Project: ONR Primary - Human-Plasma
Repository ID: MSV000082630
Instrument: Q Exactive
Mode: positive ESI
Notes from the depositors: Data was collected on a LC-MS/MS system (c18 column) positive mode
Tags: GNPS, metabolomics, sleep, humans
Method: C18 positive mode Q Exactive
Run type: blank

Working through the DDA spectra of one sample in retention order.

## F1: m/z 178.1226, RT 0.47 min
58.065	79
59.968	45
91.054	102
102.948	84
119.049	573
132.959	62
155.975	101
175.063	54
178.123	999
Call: Composition C11H16NO+; not identified further.
Ranked candidates for C11H16NO [M]+: 0.23 trimethyl(phenacyl)azanium, C[N+](C)(C)CC(=O)c1ccccc1; 0.18 (3-formylphenyl)methyl-trimethylazanium, C[N+](C)(C)Cc1cccc(C=O)c1; 0.17 (2-formylphenyl)methyl-trimethylazanium, C[N+](C)(C)Cc1ccccc1C=O; 0.04 (4-formylphenyl)methyl-trimethylazanium, C[N+](C)(C)Cc1ccc(C=O)cc1; 0.38 other
Peaks: 58.065 C3H8N+ (loss of C8H8O); 91.054 C7H7+ (loss of C4H9NO); 119.049 C8H7O+ (loss of C3H9N); 178.123 C11H16NO+ (precursor)

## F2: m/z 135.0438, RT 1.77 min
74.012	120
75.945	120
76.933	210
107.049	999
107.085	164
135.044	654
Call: Likely formula C8H6O2 ([M+H]+, ion C8H7O2+).
Ranked candidates for C8H6O2 [M+H]+: 0.32 Phthalaldehyde, O=Cc1ccccc1C=O; 0.68 other
Peaks: 107.049 C7H7O+ (loss of CO); 135.044 C8H7O2+ (precursor)

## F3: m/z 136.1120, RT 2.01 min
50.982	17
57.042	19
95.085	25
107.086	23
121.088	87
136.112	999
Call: Composition C9H14N+; not identified further.
Peaks: 95.085 C7H11+ (loss of C2H3N); 107.086 C8H11+ (loss of CH3N); 121.088 C8H11N+•; 136.112 C9H14N+ (precursor)
